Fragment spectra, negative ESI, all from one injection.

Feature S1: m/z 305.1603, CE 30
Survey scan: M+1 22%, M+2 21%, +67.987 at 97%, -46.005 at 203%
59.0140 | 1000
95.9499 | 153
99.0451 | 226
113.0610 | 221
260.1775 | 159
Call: Ion formula C14H25O7-; adduct and structure open. Estimated probability 0.91. tR 10.6 min.
Peaks: 113.0610: C6H9O2- (C8H16O5 lost) | 99.0451: C5H7O2- | 59.0140: C2H3O2-

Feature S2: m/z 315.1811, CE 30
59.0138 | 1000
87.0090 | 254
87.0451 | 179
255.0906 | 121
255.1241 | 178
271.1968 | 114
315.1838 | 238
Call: Ion formula C16H27O6-; adduct and structure open. Estimated probability 0.99. tR 10.6 min.
Peaks: 315.1838: C16H27O6- (precursor) | 255.1241: C13H19O5- (C3H8O lost) | 87.0451: C4H7O2- | 87.0090: C3H3O3- | 59.0138: C2H3O2-

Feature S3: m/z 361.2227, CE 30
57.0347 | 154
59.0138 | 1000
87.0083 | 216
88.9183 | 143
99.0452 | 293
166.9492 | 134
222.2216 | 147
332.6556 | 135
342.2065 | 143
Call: Ion formula C18H33O7-; adduct and structure open. Estimated probability 0.99. tR 10.6 min.
Peaks: 99.0452: C5H7O2- | 87.0083: C3H3O3- | 59.0138: C2H3O2- | 57.0347: C3H5O-

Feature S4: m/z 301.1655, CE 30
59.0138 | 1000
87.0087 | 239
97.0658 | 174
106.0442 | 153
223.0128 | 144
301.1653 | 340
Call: Ion formula C15H25O6-; adduct and structure open. Estimated probability 0.95. tR 10.7 min.
Peaks: 301.1653: C15H25O6- (precursor) | 97.0658: C6H9O- | 87.0087: C3H3O3- | 59.0138: C2H3O2-

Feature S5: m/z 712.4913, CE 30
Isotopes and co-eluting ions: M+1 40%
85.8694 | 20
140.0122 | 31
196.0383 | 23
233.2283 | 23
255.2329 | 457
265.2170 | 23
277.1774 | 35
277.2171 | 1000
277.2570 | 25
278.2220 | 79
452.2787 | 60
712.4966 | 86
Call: Fragments are those of a phosphatidylethanolamine. Mass fits PE 16:0_18:3, C39H72NO8P, as [M-H]-. Chain lengths come from the fragments; sn-positions and double-bond positions are open. tR 10.7 min.
Peaks: 712.4966: C39H71NO8P- (precursor) | 452.2787: C21H43NO7P- | 277.2171: C18H29O2- | 255.2329: C16H31O2-

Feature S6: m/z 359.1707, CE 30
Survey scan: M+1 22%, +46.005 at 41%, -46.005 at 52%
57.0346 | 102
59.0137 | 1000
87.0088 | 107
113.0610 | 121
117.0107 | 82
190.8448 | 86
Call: Ion formula C17H27O8-; adduct and structure open. Estimated probability 0.99. tR 10.6 min.
Peaks: 113.0610: C6H9O2- | 87.0088: C3H3O3- | 59.0137: C2H3O2- | 57.0346: C3H5O-

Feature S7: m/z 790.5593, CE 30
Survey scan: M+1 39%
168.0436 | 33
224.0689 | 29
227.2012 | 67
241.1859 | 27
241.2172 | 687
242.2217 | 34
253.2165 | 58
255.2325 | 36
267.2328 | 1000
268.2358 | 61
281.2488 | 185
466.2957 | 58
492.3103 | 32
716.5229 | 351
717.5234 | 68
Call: PC 15:0_17:1, C40H78NO8P, [M+CH3COO]-; phosphatidylcholine by its class-specific fragments. tR 10.7 min.
Peaks: 716.5229: C39H75NO8P- (C3H6O2 lost) | 281.2488: C18H33O2- | 267.2328: C17H31O2- | 253.2165: C16H29O2- | 241.2172: C15H29O2- | 227.2012: C14H27O2-

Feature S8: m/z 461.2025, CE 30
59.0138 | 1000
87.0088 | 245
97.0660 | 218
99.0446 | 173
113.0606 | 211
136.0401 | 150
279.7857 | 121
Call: Ion formula C21H33O11-; adduct and structure open. Estimated probability 0.99. tR 10.7 min.
Peaks: 113.0606: C6H9O2- | 99.0446: C5H7O2- | 97.0660: C6H9O- | 87.0088: C3H3O3- | 59.0138: C2H3O2-

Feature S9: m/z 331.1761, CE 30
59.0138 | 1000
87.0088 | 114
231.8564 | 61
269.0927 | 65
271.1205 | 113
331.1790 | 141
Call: Ion formula C16H27O7-; adduct and structure open. Estimated probability 0.98. tR 10.7 min.
Peaks: 331.1790: C16H27O7- (precursor) | 87.0088: C3H3O3- | 59.0138: C2H3O2-

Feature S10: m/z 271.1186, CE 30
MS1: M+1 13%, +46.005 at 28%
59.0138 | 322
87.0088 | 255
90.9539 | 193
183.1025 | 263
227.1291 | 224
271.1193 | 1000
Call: Ion formula C13H19O6-; adduct and structure open. Estimated probability 0.99. tR 10.7 min.
Peaks: 271.1193: C13H19O6- (precursor) | 227.1291: C12H19O4- (CO2 lost) | 183.1025: C10H15O3- (C3H4O3 lost) | 87.0088: C3H3O3- (C10H16O3 lost) | 59.0138: C2H3O2-

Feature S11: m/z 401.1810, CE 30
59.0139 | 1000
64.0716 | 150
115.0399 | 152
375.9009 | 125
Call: Ion formula C19H29O9-; adduct and structure open. Estimated probability 0.91. tR 10.6 min.
Peaks: 115.0399: C5H7O3- | 59.0139: C2H3O2-

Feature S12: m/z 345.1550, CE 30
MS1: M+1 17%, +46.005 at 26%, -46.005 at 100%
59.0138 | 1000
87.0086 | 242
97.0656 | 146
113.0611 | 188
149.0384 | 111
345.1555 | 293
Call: Ion formula C16H25O8-; adduct and structure open. Estimated probability 0.98. tR 10.7 min.
Peaks: 345.1555: C16H25O8- (precursor) | 113.0611: C6H9O2- | 97.0656: C6H9O- | 87.0086: C3H3O3- | 59.0138: C2H3O2-

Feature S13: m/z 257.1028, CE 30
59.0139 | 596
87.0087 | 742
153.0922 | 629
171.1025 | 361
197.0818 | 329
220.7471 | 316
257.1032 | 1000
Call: Ion formula C12H17O6-; adduct and structure open. Estimated probability 0.99. tR 10.6 min.
Peaks: 257.1032: C12H17O6- (precursor) | 197.0818: C10H13O4- (C2H4O2 lost) | 171.1025: C9H15O3- (C3H2O3 lost) | 153.0922: C9H13O2- (C3H4O4 lost) | 87.0087: C3H3O3- (C9H14O3 lost) | 59.0139: C2H3O2- (C10H14O4 lost)

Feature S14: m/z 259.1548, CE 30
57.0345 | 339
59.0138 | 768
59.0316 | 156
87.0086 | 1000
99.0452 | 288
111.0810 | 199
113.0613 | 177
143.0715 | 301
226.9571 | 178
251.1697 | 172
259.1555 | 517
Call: Ion formula C13H23O5-; adduct and structure open. Estimated probability 1.00. tR 10.7 min.
Peaks: 259.1555: C13H23O5- (precursor) | 143.0715: C7H11O3- (C6H12O2 lost) | 113.0613: C6H9O2- (C7H14O3 lost) | 111.0810: C7H11O- (C6H12O4 lost) | 99.0452: C5H7O2- (C8H16O3 lost) | 87.0086: C3H3O3- (C10H20O2 lost) | 59.0138: C2H3O2- | 57.0345: C3H5O-

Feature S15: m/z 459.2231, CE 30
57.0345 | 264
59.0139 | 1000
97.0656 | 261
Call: Ion formula C22H35O10-; adduct and structure open. Another ion of the same compound would help confirm this. Estimated probability 0.92. tR 10.7 min.
Peaks: 97.0656: C6H9O- | 59.0139: C2H3O2- | 57.0345: C3H5O-

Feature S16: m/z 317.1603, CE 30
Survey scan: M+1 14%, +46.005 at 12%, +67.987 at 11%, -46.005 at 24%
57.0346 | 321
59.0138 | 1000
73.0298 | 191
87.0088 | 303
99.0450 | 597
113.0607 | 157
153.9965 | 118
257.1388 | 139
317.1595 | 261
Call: Ion formula C15H25O7-; adduct and structure open. Estimated probability 0.92. tR 10.6 min.
Peaks: 317.1595: C15H25O7- (precursor) | 257.1388: C13H21O5- (C2H4O2 lost) | 113.0607: C6H9O2- | 99.0450: C5H7O2- | 87.0088: C3H3O3- | 73.0298: C3H5O2- | 59.0138: C2H3O2- | 57.0346: C3H5O-

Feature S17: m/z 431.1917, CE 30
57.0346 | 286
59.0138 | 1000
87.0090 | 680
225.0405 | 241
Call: Ion formula C20H31O10-; adduct and structure open. Estimated probability 0.98. tR 10.6 min.
Peaks: 225.0405: C10H9O6- | 87.0090: C3H3O3- | 59.0138: C2H3O2- | 57.0346: C3H5O-

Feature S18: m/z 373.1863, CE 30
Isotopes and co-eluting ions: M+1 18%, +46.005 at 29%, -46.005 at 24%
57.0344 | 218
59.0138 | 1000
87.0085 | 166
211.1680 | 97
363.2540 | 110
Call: Ion formula C18H29O8-; adduct and structure open. Estimated probability 0.93. tR 10.6 min.
Peaks: 87.0085: C3H3O3- | 59.0138: C2H3O2- | 57.0344: C3H5O-

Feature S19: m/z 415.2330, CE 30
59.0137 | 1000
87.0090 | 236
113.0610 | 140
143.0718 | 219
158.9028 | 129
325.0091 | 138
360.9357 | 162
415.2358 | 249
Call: Ion formula C21H35O8-; adduct and structure open. Estimated probability 0.98. tR 10.6 min.
Peaks: 415.2358: C21H35O8- (precursor) | 143.0718: C7H11O3- | 113.0610: C6H9O2- | 87.0090: C3H3O3- | 59.0137: C2H3O2-

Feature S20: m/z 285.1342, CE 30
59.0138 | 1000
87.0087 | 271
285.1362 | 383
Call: Ion formula C14H21O6-; adduct and structure open. Estimated probability 0.98. tR 10.6 min.
Peaks: 285.1362: C14H21O6- (precursor) | 87.0087: C3H3O3- (C11H18O3 lost) | 59.0138: C2H3O2-

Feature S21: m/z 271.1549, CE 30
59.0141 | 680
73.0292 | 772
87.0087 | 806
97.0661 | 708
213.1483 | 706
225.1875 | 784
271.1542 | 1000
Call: Ion formula C14H23O5-; adduct and structure open. Estimated probability 0.99. tR 10.6 min.
Peaks: 271.1542: C14H23O5- (precursor) | 97.0661: C6H9O- (C8H14O4 lost) | 87.0087: C3H3O3- (C11H20O2 lost) | 73.0292: C3H5O2- (C11H18O3 lost) | 59.0141: C2H3O2-

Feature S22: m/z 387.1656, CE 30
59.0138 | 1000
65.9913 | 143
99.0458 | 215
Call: Ion formula C18H27O9-; adduct and structure open. Estimated probability 0.94. tR 10.6 min.
Peaks: 99.0458: C5H7O2- | 59.0138: C2H3O2-

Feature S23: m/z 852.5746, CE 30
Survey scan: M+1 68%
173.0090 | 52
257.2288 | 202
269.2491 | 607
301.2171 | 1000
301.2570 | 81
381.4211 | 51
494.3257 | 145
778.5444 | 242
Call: C47H83NO10P-; most likely C45H80NO8P as [M+CH3COO]-. No structure assigned. Estimated probability 0.96. tR 10.7 min.
Peaks: 494.3257: C24H49NO7P- | 301.2171: C20H29O2- | 269.2491: C17H33O2- | 173.0090: C6H5O6-

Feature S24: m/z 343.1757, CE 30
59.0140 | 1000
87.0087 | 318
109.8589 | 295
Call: Ion formula C17H27O7-; adduct and structure open. Estimated probability 0.92. tR 10.6 min.
Peaks: 87.0087: C3H3O3- | 59.0140: C2H3O2-

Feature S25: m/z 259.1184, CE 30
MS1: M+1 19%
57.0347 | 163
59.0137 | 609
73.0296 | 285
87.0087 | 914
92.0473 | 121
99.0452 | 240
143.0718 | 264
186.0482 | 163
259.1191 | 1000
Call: Ion formula C12H19O6-; adduct and structure open. Estimated probability 1.00. tR 10.6 min.
Peaks: 259.1191: C12H19O6- (precursor) | 143.0718: C7H11O3- (C5H8O3 lost) | 99.0452: C5H7O2- (C7H12O4 lost) | 87.0087: C3H3O3- (C9H16O3 lost) | 73.0296: C3H5O2- (C9H14O4 lost) | 59.0137: C2H3O2- | 57.0347: C3H5O-

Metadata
Organism: Caenorhabditis elegans
Instrument: Thermo Orbitrap ID-X Tribrid
Study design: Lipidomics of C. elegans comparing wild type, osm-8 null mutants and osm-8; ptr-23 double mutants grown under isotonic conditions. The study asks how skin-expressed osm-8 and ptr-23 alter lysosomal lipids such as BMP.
This injection: time: day 1 adult; genotype: osm-8(dr170) mutant; medium: NGM plates with OP50, 51 mM NaCl; material: whole worms (day 1 adults); method: negative mode lipidomics, C18
Study: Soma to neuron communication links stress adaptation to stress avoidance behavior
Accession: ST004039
